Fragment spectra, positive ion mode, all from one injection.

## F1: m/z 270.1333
55.0548   3
69.0702   7 "C5H9+"
81.0701   5 "C6H9+"
83.0857   6 "C6H11+"
87.0442   38 "C4H7O2+"
95.0855   6 "C7H11+"
97.1012   7 "C7H13+"
105.0335   9 "C7H5O+"
107.0856   3
109.1012   4
111.1169   4
121.1013   3
125.0960   3
133.1011   3
149.0598   100 "C9H9O2+"
150.0631   10
217.1952   6
235.2055   4
Call: Ion C13H20NO5+, likely [M+NH4]+ of C13H16O5; structure open. Class: Benzene and substituted derivatives. Confidence 1.00. tR 187 s.
Candidates for C13H16O5 [M+NH4]+, with the chance of each: 2-(2-acetyloxyethoxy)ethyl benzoate, CC(=O)OCCOCCOC(=O)c1ccccc1 (in silico) 0.15 | 2-hydroxyethyl 2-(2-phenyl-1,3-dioxolan-2-yl)acetate, O=C(CC1(c2ccccc2)OCCO1)OCCO 0.09 | none of these 0.76

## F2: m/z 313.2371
57.0704   33 "C4H9+"
67.0547   52 "C5H7+"
69.0703   31 "C5H9+"
71.0859   47 "C5H11+"
79.0545   31 "C6H7+"
81.0701   97 "C6H9+"
83.0858   31 "C6H11+"
91.0544   21 "C7H7+"
93.0700   77 "C7H9+"
95.0856   75 "C7H11+"
97.0649   25 "C6H9O+"
97.1012   28 "C7H13+"
99.0806   31
105.0336   67
107.0856   43 "C8H11+"
109.1013   58 "C8H13+"
119.0857   44 "C9H11+"
121.1013   56 "C9H13+"
123.1168   32 "C9H15+"
125.0960   37
133.1012   41 "C10H13+"
135.1170   33 "C10H15+"
137.0961   36 "C9H13O+"
139.1119   21
141.1275   26
147.0441   36
147.1168   28 "C11H15+"
149.0597   21 "C9H9O2+"
149.1326   22 "C11H17+"
163.0755   94 "C10H11O2+"
231.2109   44 "C17H27+"
249.2215   21 "C17H29O+"
259.2057   24 "C18H27O+"
277.1802   22
277.2161   100 "C18H29O2+"
295.2255   48 "C18H31O3+"
Call: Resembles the [M+H]+ spectrum of Protolichesterinic acid (C=C1C(=O)OC(CCCCCCCCCCCCC)C1C(=O)O, m/z 325.2373); the precursor differs by -C. Ion C18H33O4+, neutral C18H32O4. The formula is firmer than the structure. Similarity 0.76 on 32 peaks. tR 204 s.

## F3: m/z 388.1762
55.0184   4
55.0547   4 "C4H7+"
59.0496   37 "C3H7O+"
67.0546   4
69.0703   5 "C5H9+"
79.0544   3
81.0701   6 "C6H9+"
83.0492   3
83.0857   5 "C6H11+"
85.0649   4
91.0542   7 "C7H7+"
93.0700   47 "C7H9+"
95.0492   5 "C6H7O+"
95.0855   6 "C7H11+"
105.0336   15 "C7H5O+"
107.0855   5 "C8H11+"
109.1012   6 "C8H13+"
111.0805   15 "C7H11O+"
119.0854   4
121.1011   5 "C9H13+"
125.0961   6 "C8H13O+"
133.0648   18 "C9H9O+"
149.0233   4
149.0598   100 "C9H9O2+"
150.0631   10
161.0598   58 "C10H9O2+"
162.0634   7
163.0754   7 "C10H11O2+"
165.0910   4
183.1017   10 "C10H15O3+"
205.0860   17 "C12H13O3+"
207.0650   4
211.0964   7 "C11H15O4+"
221.1176   4
233.0785   4
353.2319   8
Call: Ion C21H26NO6+, likely [M+NH4]+ of C21H22O6; structure open. Confidence 0.98. tR 221 s.

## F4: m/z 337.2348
57.0703   1 "C4H9+"
67.0546   1 "C5H7+"
69.0703   1 "C5H9+"
71.0858   1 "C5H11+"
79.0543   1 "C6H7+"
81.0700   2 "C6H9+"
83.0857   1 "C6H11+"
89.0235   2 "C3H5O3+"
93.0701   2 "C7H9+"
95.0856   2 "C7H11+"
97.0648   1 "C6H9O+"
99.0440   1 "C5H7O2+"
99.0804   1 "C6H11O+"
105.0335   1 "C7H5O+"
105.0699   1 "C8H9+"
107.0855   1 "C8H11+"
109.0648   1 "C7H9O+"
109.1011   1 "C8H13+"
119.0854   1 "C9H11+"
121.1010   1 "C9H13+"
125.0960   1 "C8H13O+"
133.1012   1 "C10H13+"
135.1169   1 "C10H15+"
145.0859   1 "C7H13O3+"
147.1169   1 "C11H15+"
149.0960   1 "C10H13O+"
163.0754   1
163.1121   1 "C11H15O+"
207.1012   1
261.2210   1 "C18H29O+"
279.2307   1
294.2429   1
296.2584   1
319.1893   1
319.2256   2 "C18H32NaO3+"
337.2346   100 "C18H34NaO4+ (precursor)"
Call: Ion C18H34NaO4+, likely [M+Na]+ of C18H34O4; structure open. Confidence 0.96. tR 223 s.

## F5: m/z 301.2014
55.0548   31 "C4H7+"
57.0704   21 "C4H9+"
67.0547   5 "C5H7+"
69.0702   10 "C5H9+"
71.0131   14 "C3H3O2+"
71.0859   7 "C5H11+"
81.0702   10 "C6H9+"
83.0493   33 "C5H7O+"
83.0857   8 "C6H11+"
89.0234   100 "C3H5O3+"
89.0596   7 "C4H9O2+"
91.0543   6 "C7H7+"
93.0700   6 "C7H9+"
95.0491   4 "C6H7O+"
95.0856   11 "C7H11+"
97.0651   8 "C6H9O+"
97.1011   7 "C7H13+"
99.0805   5 "C6H11O+"
105.0336   45 "C7H5O+"
106.0369   29
107.0855   5 "C8H11+"
109.1012   8 "C8H13+"
113.0597   13 "C6H9O2+"
121.1012   6 "C9H13+"
123.1169   12 "C9H15+"
125.0963   5 "C8H13O+"
133.1013   5 "C10H13+"
141.0910   8 "C8H13O2+"
143.0704   34 "C7H11O3+"
145.0861   27 "C7H13O3+"
163.0754   34 "C10H11O2+"
164.0789   35
169.1222   6 "C10H17O2+"
261.1096   5
282.2139   5
283.1708   5
Call: Ion formula C16H29O5+; adduct and structure open. Another ion of the same compound would help confirm this. Confidence 0.93. tR 227 s.

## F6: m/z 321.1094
55.0548   2 "C4H7+"
57.0704   3 "C4H9+"
67.0547   2 "C5H7+"
69.0702   2 "C5H9+"
71.0859   4 "C5H11+"
81.0700   3 "C6H9+"
83.0494   2 "C5H7O+"
83.0857   2 "C6H11+"
85.0648   1 "C5H9O+"
89.0234   8 "C3H5O3+"
90.0268   2
93.0700   2 "C7H9+"
95.0857   4 "C7H11+"
99.0808   3 "C6H11O+"
105.0336   5 "C7H5O+"
107.0855   1 "C8H11+"
109.1014   4 "C8H13+"
113.0598   1 "C6H9O2+"
119.0857   1 "C9H11+"
121.1012   2 "C9H13+"
123.1168   2
127.0754   2 "C7H11O2+"
131.0856   1 "C10H11+"
139.0754   2 "C8H11O2+"
147.1166   1 "C11H15+"
149.0599   6 "C9H9O2+"
151.1117   2 "C10H15O+"
165.0909   1 "C10H13O2+"
197.1906   4
279.1556   1
285.1854   1
299.1533   3
303.1956   2
303.2296   1
304.1946   1
321.1097   100 "C18H18NaO4+ (precursor)"
Call: Ion C18H18NaO4+, likely [M+Na]+ of C18H18O4; structure open. Another ion of the same compound would help confirm this. Confidence 0.91. tR 227 s.

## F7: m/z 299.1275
55.0548   5 "C4H7+"
57.0704   10 "C4H9+"
67.0546   6 "C5H7+"
69.0703   12 "C5H9+"
71.0858   5 "C5H11+"
81.0701   12 "C6H9+"
83.0857   12 "C6H11+"
85.1014   4
91.0543   13 "C7H7+"
93.0700   4 "C7H9+"
95.0856   12 "C7H11+"
97.1013   9 "C7H13+"
105.0336   95 "C7H5O+"
106.0368   7
107.0857   4
109.1012   8 "C8H13+"
111.1171   4
113.0960   4
121.1013   5 "C9H13+"
123.1168   5
133.1012   4 "C10H13+"
135.1170   3
151.1118   3
163.0755   100 "C10H11O2+"
164.0789   10
165.1272   4
177.0909   3
245.2264   4
263.2007   5
280.2359   4
281.2111   8
Call: Ion C18H19O4+, likely [M+H]+ of C18H18O4; structure open. Confidence 0.97. tR 228 s.

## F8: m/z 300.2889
55.0547   32 "C4H7+"
57.0703   75 "C4H9+"
67.0546   27 "C5H7+"
69.0702   100 "C5H9+"
71.0858   42 "C5H11+"
81.0701   65 "C6H9+"
83.0857   88 "C6H11+"
85.1013   23 "C6H13+"
89.0597   46
93.0700   24 "C7H9+"
95.0856   58 "C7H11+"
97.0649   22 "C6H9O+"
97.1013   91 "C7H13+"
100.0759   8 "C5H10NO+"
107.0855   32 "C8H11+"
109.1013   43 "C8H13+"
111.0806   20 "C7H11O+"
111.1167   31 "C8H15+"
121.1010   50 "C9H13+"
123.1170   25 "C9H15+"
125.0597   19
125.0961   18 "C8H13O+"
125.1323   7 "C9H17+"
133.0860   31
135.1169   44 "C10H15+"
137.1327   8
139.1115   7 "C9H15O+"
149.1326   33 "C11H17+"
162.9977   11
163.1487   22 "C12H19+"
219.2108   48
237.2208   38
282.2787   10 "C18H36NO+"
283.1743   24
283.2628   20 "C18H35O2+"
300.2893   61 "C18H38NO2+ (precursor)"
Call: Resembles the [M+H]+ spectrum of FA 18:1 amide (m/z 282.2791); the precursor differs by +H2O. Ion formula C18H38NO2+. Likely change: water added: a hydrated form, or a less dehydrated ion of the same compound. The scaffold is a hypothesis. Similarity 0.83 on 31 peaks. tR 303 s.

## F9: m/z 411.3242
57.0704   30 "C4H9+"
69.0703   22 "C5H9+"
81.0701   39 "C6H9+"
83.0857   22 "C6H11+"
89.0598   17
93.0701   23 "C7H9+"
95.0856   79 "C7H11+"
97.1013   22 "C7H13+"
107.0855   64 "C8H11+"
109.1013   66 "C8H13+"
111.1171   17 "C8H15+"
119.0858   52 "C9H11+"
121.1013   100 "C9H13+"
123.1169   28 "C9H15+"
133.1012   70 "C10H13+"
135.1168   47 "C10H15+"
137.1327   25 "C10H17+"
145.1015   21 "C11H13+"
147.1171   33 "C11H15+"
149.0594   29 "C9H9O2+"
149.1327   20 "C11H17+"
159.1170   37 "C12H15+"
161.1326   42 "C12H17+"
173.1333   24 "C13H17+"
175.1485   24 "C13H19+"
177.1638   25 "C13H21+"
185.1323   17 "C14H17+"
189.1637   21 "C14H21+"
191.1798   18 "C14H23+"
201.1641   76 "C15H21+"
203.1791   41 "C15H23+"
217.1955   21 "C16H25+"
227.2010   20 "C14H27O2+"
229.1951   25 "C17H25+"
315.2314   37 "C21H31O2+"
324.2797   30 "C24H36+•"
Call: Ion formula C28H43O2+; adduct and structure open. Confidence 1.00. tR 319 s.

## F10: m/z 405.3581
57.0705   54 "C4H9+"
59.0498   4
64.9780   8
71.0859   42 "C5H11+"
85.1015   33 "C6H13+"
87.0442   10 "C4H7O2+"
89.0598   100
90.9768   10
95.0855   10 "C7H11+"
107.0703   9 "C4H11O3+"
133.0865   41
151.0958   11 "C6H15O4+"
159.1852   6
195.1230   37 "C8H19O5+"
246.1145   6
360.3194   8
365.1372   26
Call: Ion C23H49O5+, likely [M+H]+ of C23H48O5; structure open. Class: Organooxygen compounds. Confidence 0.96. tR 322 s.
Candidates for C23H48O5 [M+H]+, with the chance of each: 2-[2-[2-(2-pentadecoxyethoxy)ethoxy]ethoxy]ethanol, CCCCCCCCCCCCCCCOCCOCCOCCOCCO 0.30 | CC(C)CCCC(C)CCCC(C)CCOCCOCCOCCOCCO 0.04 | none of these 0.66

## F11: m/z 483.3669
55.0549   4
57.0705   62 "C4H9+"
59.0496   11
64.9778   5
69.0700   5 "C5H9+"
71.0860   53 "C5H11+"
73.0287   19
81.0702   20
83.0858   9 "C6H11+"
85.1013   38 "C6H13+"
87.0439   5 "C4H7O2+"
89.0599   100
93.0701   5
95.0857   21
97.1011   11 "C7H13+"
101.0708   5
109.1012   9
109.1281   5
111.1176   4 "C8H15+"
117.0912   5 "C6H13O2+"
121.0650   6 "C8H9O+"
123.1161   5
125.0959   8
133.0859   60
158.8864   4
175.1490   6 "C13H19+"
177.1121   11
184.8885   5
271.1528   5 "C14H23O5+"
283.1749   19
303.9476   5
336.1202   5
340.6749   4
447.3463   6
Call: Level 3: related to the [M+H]+ ion of Laureth-5, CCCCCCCCCCCCOCCOCCOCCOCCOCCO, with +C6H4 (+76.0313 Da). So [M+H]+ of C28H50O6. Treat the relationship as a lead only. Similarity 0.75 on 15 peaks. tR 323 s.

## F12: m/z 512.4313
55.0548   11 "C4H7+"
57.0704   5 "C4H9+"
71.0858   3
79.0544   4
81.0702   5 "C6H9+"
83.0495   4 "C5H7O+"
83.0857   5 "C6H11+"
85.0649   26 "C5H9O+"
89.0598   10
95.0856   5 "C7H11+"
99.0441   100 "C5H7O2+"
101.0598   39 "C5H9O2+"
105.0698   6 "C8H9+"
113.0597   28 "C6H9O2+"
119.0851   10 "C9H11+"
125.0598   9 "C7H9O2+"
129.0545   15 "C6H9O3+"
133.1012   48 "C10H13+"
147.1166   20 "C11H15+"
151.1118   4
157.1015   11 "C12H13+"
165.1272   5 "C11H17O+"
175.1118   54 "C12H15O+"
193.1221   70 "C12H17O2+"
194.1252   5
211.1330   81 "C12H19O3+"
212.1365   6
Call: Best ion formula, uncertain: C30H58NO5+. Confidence 0.78. tR 356 s.

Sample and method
Species: Homo sapiens
Instrument: Q Exactive
Sample metadata: extract: ethanol-water (9:1); time: day 4; material: oral cavity swab; method: C18 reverse phase, positive ESI, Q Exactive
